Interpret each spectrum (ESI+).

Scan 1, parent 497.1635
LOW (up to 5%):
437.142	282.157	188.115	181.050 [C9H9O4+]	169.047	161.096 [C11H13O+]	151.039	137.060	121.065
MID (5 to 25%):
357.115 [C14H22NaO9+]	281.154 [C19H21O2+]	213.074 [C8H14NaO5+]	187.112 [C13H15O+]	147.080 [C10H11O+]	133.065 [C9H9O+]	108.052
HIGH (over 25%):
497.163 [precursor]	107.049 [C7H7O+]
Assignment: Likely formula C21H30O12 ([M+Na]+, ion C21H30NaO12+). RT 2.8 min.

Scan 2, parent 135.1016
LOW (up to 5%):
107.086	91.054	74.069	56.965
MID (5 to 25%):
89.060 [C4H9O2+ loss of C2H6O]	59.050 [C3H7O+ loss of C3H8O2]
HIGH (over 25%):
73.065 [C4H9O+ loss of C2H6O2]
Assignment: Composition C6H15O3+; not identified further. Class: Organooxygen compounds. RT 0.7 min.

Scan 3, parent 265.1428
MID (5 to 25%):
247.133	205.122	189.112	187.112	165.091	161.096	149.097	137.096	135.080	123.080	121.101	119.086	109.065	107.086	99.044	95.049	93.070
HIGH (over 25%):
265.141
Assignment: Unassigned. RT 3.1 min.

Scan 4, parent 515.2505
MID (5 to 25%):
295.081 [C14H15O7+]	209.154 [C13H21O2+]	185.081 [C9H13O4+]	173.133 [C13H17+]	169.050 [C8H9O4+]	163.060 [C6H11O5+]	152.043	149.133 [C11H17+]	145.050 [C6H9O4+]	135.080	127.039 [C6H7O3+]	107.086 [C8H11+]	103.039 [C4H7O3+]	85.029 [C4H5O2+]
HIGH (over 25%):
191.143 [C13H19O+]	151.039 [C8H7O3+]	137.096 [C9H13O+]	133.101
Assignment: Likely formula C25H38O11 ([M+H]+, ion C25H39O11+). Class: Saccharolipids. RT 2.9 min.
Possible structures for C25H38O11 [M+H]+ (probability): 8% CC1=CC(=O)CC(C)(C)C1C=CC(C)OC1OC(CO)C(O)C(OC(=O)CC(C)(O)CC(=O)O)C1O (in silico); 7% CC1=CC(=O)CC(C)(C)C1C=CC(C)OC1OC(COC(=O)CC(C)(O)CC(=O)O)C(O)C(O)C1O (in silico); 85% not listed

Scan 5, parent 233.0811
MID (5 to 25%):
233.081 [precursor]	216.074	184.052	183.044 [C12H7O2+ loss of CH6O2]	176.047 [C10H8O3+•]	172.052	162.068 [C10H10O2+•]	159.081 [C11H11O+ loss of C2H2O3]	147.044 [C9H7O2+ loss of C4H6O2]	146.036	144.057 [C10H8O+•]	133.065 [C9H9O+]	129.070 [C10H9+]	117.070 [C9H9+]	55.018 [C3H3O+]
HIGH (over 25%):
215.071 [C13H11O3+ loss of H2O]	187.076 [C12H11O2+ loss of CH2O2]	145.065 [C10H9O+ loss of C3H4O3]
Assignment: Likely formula C13H12O4 ([M+H]+, ion C13H13O4+). RT 3.5 min.

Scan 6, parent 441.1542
MID (5 to 25%):
405.134 [C24H21O6+ loss of 2 H2O]	340.131 [C20H20O5+•]	337.107 [C20H17O5+]	321.112 [C20H17O4+]	319.096 [C20H15O4+]	309.112 [C19H17O4+]	303.101 [C20H15O3+]	291.102 [C19H15O3+]	133.101	125.096	107.086 [C8H11+]	97.101 [C7H13+]	95.086 [C7H11+]	81.070 [C6H9+]
HIGH (over 25%):
352.131 [C21H20O5+•]	334.120 [C21H18O4+•]	322.120 [C20H18O4+•]	151.076 [C9H11O2+]
Assignment: Tentative composition C24H25O8+. RT 4.1 min.

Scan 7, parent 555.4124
MID (5 to 25%):
293.211 [C18H29O3+]	227.128 [C12H19O4+]	177.113 [C8H17O4+]	125.096	109.101 [C8H13+]	107.086 [C8H11+]	97.101 [C7H13+]	95.086 [C7H11+]	93.070 [C7H9+]	87.044 [C4H7O2+]	83.086 [C6H11+]	81.070 [C6H9+]	73.065 [C4H9O+]	57.070 [C4H9+]
HIGH (over 25%):
133.086	89.060 [C4H9O2+]	85.101 [C6H13+]	71.086 [C5H11+]
Assignment: Likely formula C28H58O10 ([M+H]+, ion C28H59O10+). Class: Organooxygen compounds. RT 5.2 min.
Possible structures for C28H58O10 [M+H]+ (probability): 52% CCCCCCCCCCOCCOCCOCCOCCOCCOCCOCCOCCOCCO; 6% CC(C)CCCCCCCOCCOCCOCCOCCOCCOCCOCCOCCOCCO; 42% not listed

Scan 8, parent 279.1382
LOW (up to 5%):
251.107 [C17H15O2+ loss of C2H4]	145.065 [C10H9O+]	132.057	123.044 [C7H7O2+]	81.070 [C6H9+]
MID (5 to 25%):
238.096	223.076 [C15H11O2+ loss of C4H8]	199.076 [C13H11O2+ loss of C6H8]	135.081	131.049 [C9H7O+]	129.070 [C10H9+]	117.070 [C9H9+]	116.062	107.049 [C7H7O+]
HIGH (over 25%):
279.139 [precursor]	237.091 [C16H13O2+ loss of C3H6]	225.091 [C15H13O2+ loss of C4H6]	211.076 [C14H11O2+ loss of C5H8]
Assignment: Composition C19H19O2+; not identified further. RT 2.3 min.

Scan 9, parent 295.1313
LOW (up to 5%):
253.086 [C16H13O3+ loss of C3H6]
MID (5 to 25%):
295.129	238.094	225.091 [C15H13O2+ loss of C4H6O]	219.081 [C16H11O+ loss of C3H8O2]	211.133	211.076 [C14H11O2+ loss of C5H8O]	209.096 [C15H13O+ loss of C4H6O2]	199.075 [C13H11O2+ loss of C6H8O]	193.122	153.091 [C9H13O2+]	135.080	109.065 [C7H9O+]	107.086 [C8H11+]	99.044 [C5H7O2+]	95.086 [C7H11+]	93.070 [C7H9+]
HIGH (over 25%):
237.091 [C16H13O2+ loss of C3H6O]
Assignment: Composition C19H19O3+; not identified further. RT 2.9 min.
Possible structures for C19H18O3 [M+H]+ (probability): 7% O=C1C=CCCc2ccc(O)c(c2)-c2cc(ccc2O)CC1; 3% O=C1C=CCCCc2ccc(O)c(c2)-c2cc(ccc2O)C1; 90% not listed

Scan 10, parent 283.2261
HIGH (over 25%):
265.216 [C17H29O2+ loss of H2O]	265.180	242.284	167.107 [C10H15O2+]	149.096	135.117 [C10H15+]	123.081	121.101	109.101 [C8H13+]	107.086 [C8H11+]	99.081 [C6H11O+]	95.086 [C7H11+]	93.070 [C7H9+]	81.070 [C6H9+]	71.086 [C5H11+]	71.050 [C4H7O+]	69.070 [C5H9+]	67.055 [C5H7+]
Assignment: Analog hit: FA 16:1 | [M+H-H2O]+ | delta +46.0055 | +CH2O2. 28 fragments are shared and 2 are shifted. That gives C17H31O3+. The formula is firmer than the structure. RT 4.6 min.

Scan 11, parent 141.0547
MID (5 to 25%):
131.974	123.080	116.966	111.008 [C5H3O3+ loss of C2H6]	85.029 [C4H5O2+ loss of C3H4O]	74.097	72.937	67.055 [C5H7+ loss of C2H2O3]	56.965
HIGH (over 25%):
141.055 [precursor]	126.031 [C6H6O3+•]	113.964	113.096	97.065 [C6H9O+ loss of CO2]	95.086	95.049 [C6H7O+ loss of CH2O2]	81.070	57.034 [C3H5O+ loss of C4H4O2]
Assignment: Likely formula C7H8O3 ([M+H]+, ion C7H9O3+). RT 1.7 min.
Possible structures for C7H8O3 [M+H]+ (probability): 6% 2-Methoxyhydroquinone, COc1cc(O)ccc1O; 5% 2-methoxyresorcinol, COc1c(O)cccc1O; 89% not listed

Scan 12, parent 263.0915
MID (5 to 25%):
175.040	174.068 [C11H10O2+•]	161.060 [C10H9O2+]	121.065 [C8H9O+]	99.044 [C5H7O2+]	91.054 [C7H7+]	83.086 [C6H11+]	71.050 [C4H7O+]
HIGH (over 25%):
245.081 [C14H13O4+ loss of H2O]	206.058 [C11H10O4+•]	192.078 [C11H12O3+•]	191.070 [C11H11O3+ loss of C3H4O2]	178.063 [C10H10O3+•]	177.055 [C10H9O3+ loss of C4H6O2]	175.076 [C11H11O2+ loss of C3H4O3]	164.084 [C10H12O2+•]	163.076 [C10H11O2+]	135.081
Assignment: Likely formula C14H14O5 ([M+H]+, ion C14H15O5+). RT 3.6 min.

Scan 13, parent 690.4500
MID (5 to 25%):
549.488	467.315	189.112 [C9H17O4+]	137.133 [C10H17+]	121.101	93.070 [C7H9+]	71.086 [C5H11+]	69.070 [C5H9+]	67.055 [C5H7+]
HIGH (over 25%):
227.128 [C12H19O4+]	184.074 [C5H15NO4P+]	125.096	109.101 [C8H13+]	107.086 [C8H11+]	97.101 [C7H13+]	95.086 [C7H11+]	83.086 [C6H11+]	81.070 [C6H9+]
Assignment: Level 4: C39H65NO7P+. RT 5.2 min.

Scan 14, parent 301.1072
MID (5 to 25%):
283.169	265.181	241.086 [C15H13O3+ loss of C2H4O2]	209.060 [C14H9O2+ loss of C3H8O3]	155.107	149.060 [C9H9O2+]	133.101	127.112	125.096	109.101	99.044 [C5H7O2+]	95.086 [C7H11+]	85.065 [C5H9O+]	81.070 [C6H9+]	71.050 [C4H7O+]
HIGH (over 25%):
301.107 [precursor]	273.112 [C16H17O4+ loss of CO]	269.081 [C16H13O4+ loss of CH4O]
Assignment: Composition C17H17O5+; not identified further. RT 3.6 min.

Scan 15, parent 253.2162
HIGH (over 25%):
235.206 [C16H27O+ loss of H2O]	217.196 [C16H25+ loss of 2 H2O]	147.117	133.101	123.117 [C9H15+]	121.101	119.086 [C9H11+]	109.101 [C8H13+]	107.086 [C8H11+]	99.081 [C6H11O+]	97.101 [C7H13+]	95.086 [C7H11+]	83.086 [C6H11+]	81.070 [C6H9+]	71.086 [C5H11+]	69.070 [C5H9+]	67.055 [C5H7+]	57.070 [C4H9+]
Assignment: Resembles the [M+H]+ spectrum of FA 18:1 (m/z 283.2632); the precursor differs by -C2H6. (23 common, 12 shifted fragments) That gives C16H28O2 ([M+H]+). The link is tentative. RT 5.1 min.

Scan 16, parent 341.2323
MID (5 to 25%):
305.211 [C19H29O3+ loss of 2 H2O]	305.174	155.107 [C9H15O2+]	153.091 [C9H13O2+]	149.096 [C10H13O+]	147.117 [C11H15+]	135.080	127.075 [C7H11O2+]	123.080	109.065 [C7H9O+]	107.086 [C8H11+]	99.044 [C5H7O2+]	95.086 [C7H11+]	95.049 [C6H7O+]	93.070 [C7H9+]	85.065 [C5H9O+]
HIGH (over 25%):
125.096	111.081 [C7H11O+]
Assignment: Tentative composition C19H33O5+. This ion alone may not settle the call. RT 3.0 min.

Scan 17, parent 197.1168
MID (5 to 25%):
137.060 [C8H9O2+ loss of C3H8O]
HIGH (over 25%):
197.117 [precursor]	179.107 [C11H15O2+ loss of H2O]	179.071	161.096 [C11H13O+ loss of 2 H2O]	151.112 [C10H15O+ loss of CH2O2]	151.039	137.096 [C9H13O+ loss of C2H4O2]	133.101	119.085 [C9H11+ loss of C2H6O3]	109.101 [C8H13+ loss of C3H4O3]	109.065 [C7H9O+ loss of C4H8O2]	107.086 [C8H11+ loss of C3H6O3]	105.070 [C8H9+ loss of C3H8O3]	93.070 [C7H9+]	91.054	81.070 [C6H9+]	67.055 [C5H7+]
Assignment: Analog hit: 5-(6-Methyl-6-hydroxyheptyl)furan-2(5H)-one | CC(C)(O)CCCCCC1C=CC(=O)O1 | [M+H-H2O]+ | delta +1.9793 | +O -CH2. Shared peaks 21, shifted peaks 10. That gives C11H17O3+. The scaffold is a hypothesis. RT 2.7 min.

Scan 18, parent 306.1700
MID (5 to 25%):
288.196	242.117 [C15H16NO2+ loss of C2H8O2]	206.082 [C11H12NO3+]	205.073 [C11H11NO3+•]	181.049 [C9H9O4+]	154.026	137.060 [C8H9O2+]	136.112 [C9H14N+]	107.086 [C8H11+]	95.086 [C7H11+]	93.070 [C7H9+]	81.070 [C6H9+]	80.050 [C5H6N+]
HIGH (over 25%):
274.144 [C16H20NO3+ loss of CH4O]	218.082 [C12H12NO3+ loss of C5H12O]	186.055	169.050 [C8H9O4+]	138.128 [C9H16N+]
Assignment: Composition C17H24NO4+; not identified further. RT 3.2 min.

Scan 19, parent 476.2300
LOW (up to 5%):
280.139	251.107 [C17H15O2+]	227.128	223.077	123.081	109.065 [C7H9O+]	59.050
MID (5 to 25%):
298.153	237.091 [C16H13O2+]	211.076 [C14H11O2+]	125.096	107.086 [C8H11+]	99.044 [C5H7O2+]	85.029 [C4H5O2+]	81.070 [C6H9+]
HIGH (over 25%):
297.148 [C19H21O3+]	279.138 [C19H19O2+]	99.081 [C6H11O+]
Assignment: Likely formula C25H30O8 ([M+NH4]+, ion C25H34NO8+). RT 3.4 min.
Possible structures for C25H30O8 [M+NH4]+ (probability): 14% O=C1CCCCc2ccc(O)c(c2)-c2cc(ccc2OC2OC(CO)C(O)C(O)C2O)CC1; 11% O=C1CCCCc2ccc(OC3OC(CO)C(O)C(O)C3O)c(c2)Oc2ccc(cc2)CC1; 75% not listed

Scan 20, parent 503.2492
LOW (up to 5%):
210.157	192.146	183.055	134.105	121.101	85.029 [C4H5O2+]
MID (5 to 25%):
182.053	181.050 [C9H9O4+]	173.133 [C13H17+]	165.128 [C11H17O+]	151.112 [C10H15O+]	149.133 [C11H17+]	135.080	107.086 [C8H11+]
HIGH (over 25%):
209.154 [C13H21O2+]	191.143 [C13H19O+]	137.096 [C9H13O+]	133.101
Assignment: Composition C24H39O11+; not identified further. Class: Fatty Acyls. RT 2.5 min.

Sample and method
Organism: Homo sapiens
Acquired on: Q Exactive
Preparation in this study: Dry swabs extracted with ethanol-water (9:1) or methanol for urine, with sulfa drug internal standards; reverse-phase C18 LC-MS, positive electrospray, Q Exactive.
Extract: ethanol-water (9:1)
Material: oral cavity
Clinical group: healthy
Method: C18 positive ESI, Q Exactive
Data set: Amerindians UrbanizationGradient
